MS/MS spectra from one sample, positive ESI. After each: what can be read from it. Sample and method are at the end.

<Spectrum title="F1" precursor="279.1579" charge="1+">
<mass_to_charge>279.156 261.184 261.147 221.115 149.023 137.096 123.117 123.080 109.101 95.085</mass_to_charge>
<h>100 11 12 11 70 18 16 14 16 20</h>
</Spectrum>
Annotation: C16H23O4+; most likely C16H22O4 as [M+H]+. No structure assigned. RT = 13.7 min.
Structure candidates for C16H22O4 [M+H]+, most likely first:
- Dibutyl phthalate, CCCCOC(=O)c1ccccc1C(=O)OCCCC, p=12%
- bis(prop-1-ynyl) decanedioate, CC#COC(=O)CCCCCCCCC(=O)OC#CC, p=4%
- none of these, p=84%
Peaks:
- 95.085: C7H11+ (loss of C9H12O4)
- 109.101: C8H13+ (loss of C8H10O4)
- 123.080: C8H11O+ (loss of C8H12O3)
- 123.117: C9H15+ (loss of C7H8O4)
- 137.096: C9H13O+ (loss of C7H10O3)
- 149.023: C8H5O3+ (loss of C8H18O)
- 279.156: precursor

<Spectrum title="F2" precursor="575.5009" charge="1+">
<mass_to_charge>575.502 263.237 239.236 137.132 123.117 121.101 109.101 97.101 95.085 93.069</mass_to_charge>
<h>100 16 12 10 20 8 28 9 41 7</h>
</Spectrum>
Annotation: The ion is C37H67O4+. Likely class: Glycerolipids. RT = 14.8 min.
Peaks:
- 93.069: C7H9+
- 95.085: C7H11+
- 97.101: C7H13+
- 109.101: C8H13+
- 121.101: C9H13+
- 123.117: C9H15+
- 137.132: C10H17+
- 239.236: C16H31O+
- 263.237: C18H31O+
- 575.502: precursor

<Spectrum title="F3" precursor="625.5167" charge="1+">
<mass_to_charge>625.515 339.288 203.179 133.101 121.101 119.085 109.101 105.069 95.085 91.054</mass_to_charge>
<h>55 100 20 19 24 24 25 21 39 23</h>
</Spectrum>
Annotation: C41H69O4+; most likely C41H70O5 as [M+H-H2O]+. No structure assigned. Likely class: Glycerolipids. RT = 15.0 min.
Peaks:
- 91.054: C7H7+
- 95.085: C7H11+
- 105.069: C8H9+
- 109.101: C8H13+
- 119.085: C9H11+
- 121.101: C9H13+
- 133.101: C10H13+
- 203.179: C15H23+
- 339.288: C21H39O3+
- 625.515: precursor

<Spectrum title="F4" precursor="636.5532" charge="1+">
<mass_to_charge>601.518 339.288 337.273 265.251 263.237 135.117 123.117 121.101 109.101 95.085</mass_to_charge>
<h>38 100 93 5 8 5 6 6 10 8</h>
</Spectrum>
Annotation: Fragments are those of a diacylglycerol. Mass fits DG 18:1_18:2, C39H70O5, as [M+NH4]+. Double-bond positions are not determined. RT = 22.2 min.
Peaks:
- 95.085: C7H11+
- 109.101: C8H13+
- 121.101: C9H13+
- 123.117: C9H15+
- 135.117: C10H15+
- 263.237: C18H31O+
- 265.251: C18H33O+
- 337.273: C21H37O3+
- 339.288: C21H39O3+
- 601.518: C39H69O4+ (loss of H2O + NH3)

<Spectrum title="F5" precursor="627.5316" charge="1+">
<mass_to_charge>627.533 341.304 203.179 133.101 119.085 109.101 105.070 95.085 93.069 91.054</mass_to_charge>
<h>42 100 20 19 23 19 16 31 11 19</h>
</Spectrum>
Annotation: The ion is C41H71O4+. Likely class: Glycerolipids. RT = 16.7 min.
Peaks:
- 91.054: C7H7+
- 93.069: C7H9+
- 95.085: C7H11+
- 105.070: C8H9+
- 109.101: C8H13+
- 119.085: C9H11+
- 133.101: C10H13+
- 203.179: C15H23+
- 341.304: C21H41O3+
- 627.533: precursor

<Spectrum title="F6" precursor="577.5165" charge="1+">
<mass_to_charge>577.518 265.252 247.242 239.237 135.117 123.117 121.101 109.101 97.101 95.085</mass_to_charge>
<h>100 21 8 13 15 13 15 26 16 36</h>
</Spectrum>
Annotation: The ion is C37H69O4+. Likely class: Glycerolipids. RT = 16.3 min.
Peaks:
- 95.085: C7H11+
- 97.101: C7H13+
- 109.101: C8H13+
- 121.101: C9H13+
- 123.117: C9H15+
- 135.117: C10H15+
- 239.237: C16H31O+
- 247.242: C18H31+
- 265.252: C18H33O+
- 577.518: precursor

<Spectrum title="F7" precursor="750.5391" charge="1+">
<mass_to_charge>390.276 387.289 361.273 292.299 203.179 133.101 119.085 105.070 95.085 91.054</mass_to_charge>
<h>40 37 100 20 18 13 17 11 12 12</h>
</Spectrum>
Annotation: The ion is C43H77NO7P+. Likely class: Glycerophospholipids. RT = 20.1 min.
Peaks:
- 91.054: C7H7+
- 95.085: C7H11+
- 105.070: C8H9+
- 119.085: C9H11+
- 133.101: C10H13+
- 203.179: C15H23+
- 292.299: C20H38N+
- 361.273: C23H37O3+
- 387.289: C25H39O3+
- 390.276: C20H41NO4P+

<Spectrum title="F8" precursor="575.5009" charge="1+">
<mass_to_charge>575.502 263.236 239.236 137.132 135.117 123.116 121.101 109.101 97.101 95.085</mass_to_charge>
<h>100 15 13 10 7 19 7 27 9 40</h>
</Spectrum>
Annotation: The ion is C37H67O4+. Likely class: Glycerolipids. RT = 14.6 min.
Peaks:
- 95.085: C7H11+
- 97.101: C7H13+
- 109.101: C8H13+
- 121.101: C9H13+
- 123.116: C9H15+
- 135.117: C10H15+
- 137.132: C10H17+
- 239.236: C16H31O+
- 263.236: C18H31O+
- 575.502: precursor

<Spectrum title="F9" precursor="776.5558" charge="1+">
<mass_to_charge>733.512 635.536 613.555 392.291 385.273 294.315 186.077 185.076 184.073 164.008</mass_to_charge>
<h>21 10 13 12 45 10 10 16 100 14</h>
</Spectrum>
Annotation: The ion is C45H79NO7P+. Likely class: Glycerophospholipids. RT = 21.4 min.
Peaks:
- 184.073: C5H15NO4P+
- 294.315: C20H40N+
- 385.273: C25H37O3+
- 392.291: C20H43NO4P+
- 613.555: C41H73O3+ (loss of C4H6NO4P)

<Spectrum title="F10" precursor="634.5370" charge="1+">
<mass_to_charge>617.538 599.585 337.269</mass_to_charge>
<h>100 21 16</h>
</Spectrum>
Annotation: The ion is C39H72NO5+. RT = 21.2 min.
Peaks:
- 617.538: C39H71NO4+•

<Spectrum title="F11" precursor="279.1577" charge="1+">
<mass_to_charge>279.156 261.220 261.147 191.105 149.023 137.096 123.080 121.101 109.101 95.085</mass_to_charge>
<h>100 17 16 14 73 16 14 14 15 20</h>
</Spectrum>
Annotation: The ion is C16H23O4+. RT = 13.9 min.
Peaks:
- 95.085: C7H11+ (loss of C9H12O4)
- 109.101: C8H13+ (loss of C8H10O4)
- 121.101: C9H13+ (loss of C7H10O4)
- 123.080: C8H11O+ (loss of C8H12O3)
- 137.096: C9H13O+ (loss of C7H10O3)
- 149.023: C8H5O3+ (loss of C8H18O)
- 261.147: C16H21O3+ (loss of H2O)
- 279.156: precursor

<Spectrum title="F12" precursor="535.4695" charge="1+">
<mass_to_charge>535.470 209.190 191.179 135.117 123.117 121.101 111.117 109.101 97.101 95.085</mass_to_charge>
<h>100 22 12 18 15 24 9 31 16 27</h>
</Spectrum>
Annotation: The ion is C34H63O4+. Likely class: Glycerolipids. RT = 13.5 min.
Peaks:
- 95.085: C7H11+
- 97.101: C7H13+
- 109.101: C8H13+
- 111.117: C8H15+
- 121.101: C9H13+
- 123.117: C9H15+
- 135.117: C10H15+
- 191.179: C14H23+
- 209.190: C14H25O+
- 535.470: precursor

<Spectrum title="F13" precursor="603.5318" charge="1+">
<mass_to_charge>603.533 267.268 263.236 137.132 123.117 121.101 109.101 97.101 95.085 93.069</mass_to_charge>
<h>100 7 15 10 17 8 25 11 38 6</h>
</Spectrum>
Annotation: C39H71O4+; most likely C39H72O5 as [M+H-H2O]+. No structure assigned. Likely class: Glycerolipids. RT = 16.9 min.
Peaks:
- 93.069: C7H9+
- 95.085: C7H11+
- 97.101: C7H13+
- 109.101: C8H13+
- 121.101: C9H13+
- 123.117: C9H15+
- 137.132: C10H17+
- 263.236: C18H31O+
- 267.268: C18H35O+
- 603.533: precursor

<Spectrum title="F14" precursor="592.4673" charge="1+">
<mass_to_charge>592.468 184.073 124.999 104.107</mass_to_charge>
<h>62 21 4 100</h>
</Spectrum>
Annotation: [M+H]+ of LPC O-24:1, C32H66NO6P. RT = 14.4 min.
Peaks:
- 104.107: C5H14NO+
- 124.999: C2H6O4P+
- 184.073: C5H15NO4P+
- 592.468: precursor

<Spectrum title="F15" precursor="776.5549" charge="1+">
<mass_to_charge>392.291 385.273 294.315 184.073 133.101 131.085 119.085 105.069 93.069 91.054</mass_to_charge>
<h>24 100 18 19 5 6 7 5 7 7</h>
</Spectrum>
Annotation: The ion is C45H79NO7P+. Likely class: Glycerophospholipids. RT = 21.2 min.
Peaks:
- 91.054: C7H7+
- 93.069: C7H9+
- 105.069: C8H9+
- 119.085: C9H11+
- 131.085: C10H11+
- 133.101: C10H13+
- 184.073: C5H15NO4P+
- 294.315: C20H40N+
- 385.273: C25H37O3+
- 392.291: C20H43NO4P+

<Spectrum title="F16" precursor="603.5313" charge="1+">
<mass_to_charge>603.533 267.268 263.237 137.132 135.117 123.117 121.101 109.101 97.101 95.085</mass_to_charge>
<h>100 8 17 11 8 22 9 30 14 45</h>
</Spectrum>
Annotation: The ion is C39H71O4+. Likely class: Glycerolipids. RT = 21.0 min.
Peaks:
- 95.085: C7H11+
- 97.101: C7H13+
- 109.101: C8H13+
- 121.101: C9H13+
- 123.117: C9H15+
- 135.117: C10H15+
- 137.132: C10H17+
- 263.237: C18H31O+
- 267.268: C18H35O+
- 603.533: precursor

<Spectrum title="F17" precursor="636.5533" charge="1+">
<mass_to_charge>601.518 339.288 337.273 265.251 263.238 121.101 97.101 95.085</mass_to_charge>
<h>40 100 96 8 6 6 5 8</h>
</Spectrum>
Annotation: Lipid: DG 18:1_18:2 (C39H70O5, [M+NH4]+). RT = 22.4 min.
Peaks:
- 95.085: C7H11+
- 97.101: C7H13+
- 121.101: C9H13+
- 265.251: C18H33O+
- 337.273: C21H37O3+
- 339.288: C21H39O3+
- 601.518: C39H69O4+ (loss of H2O + NH3)

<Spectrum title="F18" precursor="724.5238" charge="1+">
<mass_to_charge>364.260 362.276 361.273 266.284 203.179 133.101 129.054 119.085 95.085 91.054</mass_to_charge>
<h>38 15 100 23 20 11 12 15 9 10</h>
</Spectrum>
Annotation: The ion is C41H75NO7P+. Likely class: Glycerophospholipids. RT = 19.8 min.
Peaks:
- 91.054: C7H7+
- 95.085: C7H11+
- 119.085: C9H11+
- 129.054: C6H9O3+
- 133.101: C10H13+
- 203.179: C15H23+
- 266.284: C18H36N+
- 361.273: C23H37O3+
- 364.260: C18H39NO4P+

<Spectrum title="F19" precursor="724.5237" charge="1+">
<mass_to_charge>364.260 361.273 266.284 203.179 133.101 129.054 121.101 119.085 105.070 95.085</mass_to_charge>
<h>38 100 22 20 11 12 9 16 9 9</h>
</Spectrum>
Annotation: The ion is C41H75NO7P+. Likely class: Glycerophospholipids. RT = 20.0 min.
Peaks:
- 95.085: C7H11+
- 105.070: C8H9+
- 119.085: C9H11+
- 121.101: C9H13+
- 129.054: C6H9O3+
- 133.101: C10H13+
- 203.179: C15H23+
- 266.284: C18H36N+
- 361.273: C23H37O3+
- 364.260: C18H39NO4P+

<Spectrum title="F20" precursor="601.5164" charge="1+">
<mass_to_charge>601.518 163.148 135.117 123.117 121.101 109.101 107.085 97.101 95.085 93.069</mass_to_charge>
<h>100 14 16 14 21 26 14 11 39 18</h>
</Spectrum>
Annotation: C39H69O4+; most likely C39H70O5 as [M+H-H2O]+. No structure assigned. Likely class: Glycerolipids. RT = 15.4 min.
Peaks:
- 93.069: C7H9+
- 95.085: C7H11+
- 97.101: C7H13+
- 107.085: C8H11+
- 109.101: C8H13+
- 121.101: C9H13+
- 123.117: C9H15+
- 135.117: C10H15+
- 163.148: C12H19+
- 601.518: precursor

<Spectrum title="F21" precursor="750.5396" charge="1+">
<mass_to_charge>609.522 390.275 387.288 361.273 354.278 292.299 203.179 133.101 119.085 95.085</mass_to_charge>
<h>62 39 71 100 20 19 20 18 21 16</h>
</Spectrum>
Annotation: [M+H]+ of PE O-38:6, C43H76NO7P. RT = 19.7 min.
Peaks:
- 95.085: C7H11+
- 119.085: C9H11+
- 133.101: C10H13+
- 203.179: C15H23+
- 292.299: C20H38N+
- 354.278: C24H36NO+
- 361.273: C23H37O3+
- 387.288: C25H39O3+
- 390.275: C20H41NO4P+
- 609.522: C41H69O3+ (loss of C2H8NO4P)

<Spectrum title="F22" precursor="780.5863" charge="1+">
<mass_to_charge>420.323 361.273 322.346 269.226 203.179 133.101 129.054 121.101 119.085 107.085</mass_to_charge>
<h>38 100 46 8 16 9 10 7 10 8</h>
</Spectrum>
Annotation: The ion is C45H83NO7P+. Likely class: Glycerophospholipids. RT = 22.8 min.
Peaks:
- 107.085: C8H11+
- 119.085: C9H11+
- 121.101: C9H13+
- 129.054: C6H9O3+
- 133.101: C10H13+
- 203.179: C15H23+
- 269.226: C20H29+
- 322.346: C22H44N+
- 361.273: C23H37O3+
- 420.323: C22H47NO4P+

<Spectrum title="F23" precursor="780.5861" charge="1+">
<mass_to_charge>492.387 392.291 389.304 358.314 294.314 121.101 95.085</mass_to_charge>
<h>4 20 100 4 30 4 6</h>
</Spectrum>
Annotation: The ion is C45H83NO7P+. Likely class: Glycerophospholipids. RT = 22.5 min.
Peaks:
- 95.085: C7H11+
- 121.101: C9H13+
- 294.314: C20H40N+
- 389.304: C25H41O3+
- 392.291: C20H43NO4P+

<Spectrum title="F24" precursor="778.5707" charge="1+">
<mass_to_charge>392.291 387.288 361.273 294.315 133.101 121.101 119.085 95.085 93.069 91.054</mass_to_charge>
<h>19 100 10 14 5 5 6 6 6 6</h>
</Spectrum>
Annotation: The ion is C45H81NO7P+. Likely class: Glycerophospholipids. RT = 21.7 min.
Peaks:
- 91.054: C7H7+
- 93.069: C7H9+
- 95.085: C7H11+
- 119.085: C9H11+
- 121.101: C9H13+
- 133.101: C10H13+
- 294.315: C20H40N+
- 361.273: C23H37O3+
- 387.288: C25H39O3+
- 392.291: C20H43NO4P+

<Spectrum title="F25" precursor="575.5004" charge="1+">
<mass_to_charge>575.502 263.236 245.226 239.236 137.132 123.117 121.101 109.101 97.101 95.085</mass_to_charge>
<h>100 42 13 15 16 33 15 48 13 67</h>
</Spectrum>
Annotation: The ion is C37H67O4+. Likely class: Glycerolipids. RT = 22.1 min.
Peaks:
- 95.085: C7H11+
- 97.101: C7H13+
- 109.101: C8H13+
- 121.101: C9H13+
- 123.117: C9H15+
- 137.132: C10H17+
- 239.236: C16H31O+
- 245.226: C18H29+
- 263.236: C18H31O+
- 575.502: precursor

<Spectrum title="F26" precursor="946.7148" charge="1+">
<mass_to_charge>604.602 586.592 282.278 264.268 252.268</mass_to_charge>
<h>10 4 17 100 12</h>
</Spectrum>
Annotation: C52H100NO13+; most likely C52H99NO13 as [M+H]+. No structure assigned. Likely class: Sphingolipids. RT = 22.9 min.
Peaks:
- 252.268: C17H34N+
- 264.268: C18H34N+
- 282.278: C18H36NO+
- 586.592: C40H76NO+
- 604.602: C40H78NO2+

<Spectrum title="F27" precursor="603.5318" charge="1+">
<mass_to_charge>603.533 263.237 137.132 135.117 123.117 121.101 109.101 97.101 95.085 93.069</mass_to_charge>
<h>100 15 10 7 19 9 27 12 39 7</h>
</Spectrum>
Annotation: C39H71O4+; most likely C39H72O5 as [M+H-H2O]+. No structure assigned. Likely class: Glycerolipids. RT = 16.8 min.
Peaks:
- 93.069: C7H9+
- 95.085: C7H11+
- 97.101: C7H13+
- 109.101: C8H13+
- 121.101: C9H13+
- 123.117: C9H15+
- 135.117: C10H15+
- 137.132: C10H17+
- 263.237: C18H31O+
- 603.533: precursor

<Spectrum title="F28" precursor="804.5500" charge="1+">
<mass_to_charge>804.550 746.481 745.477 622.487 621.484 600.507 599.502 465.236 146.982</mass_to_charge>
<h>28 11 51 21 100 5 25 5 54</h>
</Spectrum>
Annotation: C44H80NNaO8P+; most likely C44H80NO8P as [M+Na]+. No structure assigned. Likely class: Glycerophospholipids. RT = 17.3 min.
Peaks:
- 146.982: C2H5NaO4P+
- 465.236: C23H39NaO6P+
- 599.502: C39H67O4+
- 745.477: C41H71NaO8P+ (loss of C3H9N)
- 804.550: precursor

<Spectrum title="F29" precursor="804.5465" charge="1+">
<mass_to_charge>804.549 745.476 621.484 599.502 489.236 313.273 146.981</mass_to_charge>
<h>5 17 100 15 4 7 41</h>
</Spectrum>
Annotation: C44H80NNaO8P+; most likely C44H80NO8P as [M+Na]+. No structure assigned. Likely class: Glycerophospholipids. RT = 18.6 min.
Peaks:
- 146.981: C2H5NaO4P+
- 313.273: C19H37O3+
- 489.236: C25H39NaO6P+
- 599.502: C39H67O4+
- 745.476: C41H71NaO8P+ (loss of C3H9N)
- 804.549: precursor

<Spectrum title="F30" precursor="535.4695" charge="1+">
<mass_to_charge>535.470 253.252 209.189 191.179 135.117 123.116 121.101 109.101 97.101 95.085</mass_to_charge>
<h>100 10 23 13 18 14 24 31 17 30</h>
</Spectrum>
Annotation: The ion is C34H63O4+. Likely class: Glycerolipids. RT = 17.8 min.
Peaks:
- 95.085: C7H11+
- 97.101: C7H13+
- 109.101: C8H13+
- 121.101: C9H13+
- 123.116: C9H15+
- 135.117: C10H15+
- 191.179: C14H23+
- 209.189: C14H25O+
- 253.252: C17H33O+
- 535.470: precursor

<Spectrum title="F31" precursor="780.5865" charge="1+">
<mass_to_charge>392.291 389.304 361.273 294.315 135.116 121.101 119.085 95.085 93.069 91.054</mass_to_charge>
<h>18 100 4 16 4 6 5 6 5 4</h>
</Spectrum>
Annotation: The ion is C45H83NO7P+. Likely class: Glycerophospholipids. RT = 22.6 min.
Peaks:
- 91.054: C7H7+
- 93.069: C7H9+
- 95.085: C7H11+
- 119.085: C9H11+
- 121.101: C9H13+
- 135.116: C10H15+
- 294.315: C20H40N+
- 361.273: C23H37O3+
- 389.304: C25H41O3+
- 392.291: C20H43NO4P+

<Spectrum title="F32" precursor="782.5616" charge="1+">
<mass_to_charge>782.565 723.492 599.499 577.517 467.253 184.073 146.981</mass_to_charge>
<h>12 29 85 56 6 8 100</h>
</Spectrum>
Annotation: [M+Na]+ of PC 34:1, C42H82NO8P. RT = 20.1 min.
Peaks:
- 146.981: C2H5NaO4P+
- 467.253: C23H41NaO6P+
- 577.517: C37H69O4+
- 599.499: C37H68NaO4+ (loss of C5H14NO4P)
- 723.492: C39H73NaO8P+ (loss of C3H9N)
- 782.565: precursor

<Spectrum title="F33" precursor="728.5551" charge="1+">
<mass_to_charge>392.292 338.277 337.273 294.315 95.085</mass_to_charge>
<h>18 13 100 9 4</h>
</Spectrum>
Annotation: The ion is C41H79NO7P+. Likely class: Glycerophospholipids. RT = 21.8 min.
Peaks:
- 95.085: C7H11+
- 294.315: C20H40N+
- 337.273: C21H37O3+
- 392.292: C20H43NO4P+

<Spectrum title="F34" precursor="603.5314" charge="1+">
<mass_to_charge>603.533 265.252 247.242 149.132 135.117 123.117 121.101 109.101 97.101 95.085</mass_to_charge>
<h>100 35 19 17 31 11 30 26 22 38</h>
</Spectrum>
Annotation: C39H71O4+; most likely C39H72O5 as [M+H-H2O]+. No structure assigned. Likely class: Glycerolipids. RT = 23.1 min.
Peaks:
- 95.085: C7H11+
- 97.101: C7H13+
- 109.101: C8H13+
- 121.101: C9H13+
- 123.117: C9H15+
- 135.117: C10H15+
- 149.132: C11H17+
- 247.242: C18H31+
- 265.252: C18H33O+
- 603.533: precursor

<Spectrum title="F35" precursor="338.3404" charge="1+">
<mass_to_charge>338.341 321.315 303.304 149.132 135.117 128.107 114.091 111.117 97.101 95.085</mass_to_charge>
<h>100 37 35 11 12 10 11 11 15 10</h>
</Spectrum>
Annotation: FA 22:1 amide, C22H43NO, [M+H]+ (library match). (fatty acid amide). RT = 13.6 min.
Peaks:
- 97.101: C7H13+
- 111.117: C8H15+
- 114.091: C6H12NO+
- 128.107: C7H14NO+
- 135.117: C10H15+
- 149.132: C11H17+ (loss of C11H27NO)
- 303.304: C22H39+ (loss of H2O + NH3)
- 321.315: C22H41O+ (loss of NH3)
- 338.341: precursor

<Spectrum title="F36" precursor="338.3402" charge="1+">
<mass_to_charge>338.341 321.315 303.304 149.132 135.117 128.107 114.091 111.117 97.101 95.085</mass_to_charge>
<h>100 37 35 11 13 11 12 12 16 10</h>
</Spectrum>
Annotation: FA 22:1 amide, C22H43NO, [M+H]+ (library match). Class: fatty acid amide. RT = 13.8 min.
Peaks:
- 97.101: C7H13+
- 111.117: C8H15+
- 114.091: C6H12NO+
- 128.107: C7H14NO+
- 135.117: C10H15+
- 149.132: C11H17+ (loss of C11H27NO)
- 303.304: C22H39+ (loss of H2O + NH3)
- 321.315: C22H41O+ (loss of NH3)
- 338.341: precursor

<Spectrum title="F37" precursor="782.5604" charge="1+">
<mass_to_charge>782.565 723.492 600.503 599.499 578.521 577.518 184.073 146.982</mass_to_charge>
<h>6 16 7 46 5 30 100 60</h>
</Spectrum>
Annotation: The ion is C42H82NNaO8P+. Likely class: Glycerophospholipids. RT = 20.3 min.
Peaks:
- 146.982: C2H5NaO4P+
- 577.518: C37H69O4+
- 599.499: C37H68NaO4+ (loss of C5H14NO4P)
- 723.492: C39H73NaO8P+ (loss of C3H9N)
- 782.565: precursor

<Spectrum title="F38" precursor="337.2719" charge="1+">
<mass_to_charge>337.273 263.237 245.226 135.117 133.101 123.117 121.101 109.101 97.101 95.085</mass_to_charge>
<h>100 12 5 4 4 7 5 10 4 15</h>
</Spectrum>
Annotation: The ion is C21H37O3+. RT = 22.3 min.
Peaks:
- 95.085: C7H11+
- 97.101: C7H13+
- 109.101: C8H13+
- 121.101: C9H13+
- 123.117: C9H15+
- 133.101: C10H13+
- 135.117: C10H15+
- 245.226: C18H29+ (loss of C3H8O3)
- 263.237: C18H31O+ (loss of C3H6O2)
- 337.273: precursor

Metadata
Organism or sample type: Homo sapiens
Acquired on: LTQ Velos ETD
Sample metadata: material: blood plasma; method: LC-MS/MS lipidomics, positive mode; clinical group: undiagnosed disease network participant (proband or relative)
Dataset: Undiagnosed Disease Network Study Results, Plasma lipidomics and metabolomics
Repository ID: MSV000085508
